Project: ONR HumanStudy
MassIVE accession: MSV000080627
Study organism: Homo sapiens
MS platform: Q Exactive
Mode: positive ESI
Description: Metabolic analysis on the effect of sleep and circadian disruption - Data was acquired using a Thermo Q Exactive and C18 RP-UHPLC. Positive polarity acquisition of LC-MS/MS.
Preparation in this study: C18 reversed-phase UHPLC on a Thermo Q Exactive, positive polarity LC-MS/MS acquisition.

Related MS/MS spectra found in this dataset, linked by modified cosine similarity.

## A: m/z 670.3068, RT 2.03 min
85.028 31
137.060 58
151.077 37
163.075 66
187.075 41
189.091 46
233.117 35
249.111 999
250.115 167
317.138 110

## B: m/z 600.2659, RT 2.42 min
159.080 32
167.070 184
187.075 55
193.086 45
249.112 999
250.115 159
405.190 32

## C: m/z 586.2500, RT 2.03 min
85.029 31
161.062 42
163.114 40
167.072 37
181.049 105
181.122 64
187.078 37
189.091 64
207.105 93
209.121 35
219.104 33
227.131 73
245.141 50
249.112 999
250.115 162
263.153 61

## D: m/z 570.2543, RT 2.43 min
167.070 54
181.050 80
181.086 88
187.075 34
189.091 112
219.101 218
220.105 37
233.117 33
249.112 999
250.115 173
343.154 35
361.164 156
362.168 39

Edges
A - B: 70.041 (+C4H6O)
B - D: 30.012 (+CH2O)
B - C: 14.016 (+CH2)

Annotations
B: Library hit: Lyoniresinol 9'-glucoside; C28H38O13; [M+NH4]+; COc1cc(C2c3c(cc(OC)c(O)c3OC)CC(CO)C2COC2OC(CO)C(O)C(O)C2O)cc(OC)c1O. The spectrum does not separate it from COc1cc(C2c3cc(OC)c(OC4OC(CO)C(O)C(O)C4O)c(OC)c3CC(CO)C2CO)cc(OC)c1O. Belongs to Lignans, neolignans and related compounds / Lignan glycosides.
A: C32H48NO14+; most likely C32H44O14 as [M+NH4]+. No structure assigned. Likely class: Lignan glycosides.
D: Fragments: 249.112 C14H17O4+, 219.101 C13H15O3+, 189.091 C12H13O2+. Level 3: related to the [M+NH4]+ ion of Isolariciresinol 9'-O-glucoside, COc1cc(C2c3cc(O)c(OC)cc3CC(CO)C2COC2OC(CO)C(O)C(O)C2O)ccc1O, with +CH2O (+30.0106 Da). So [M+NH4]+ of C27H36O12. Treat the relationship as a lead only.
C: Peaks explained: 249.112 C14H17O4+, 189.091 C12H13O2+, 181.122 C11H17O2+, 181.049 C9H9O4+. C27H40NO13+; most likely C27H36O13 as [M+NH4]+. No structure assigned. Confidence 0.95.
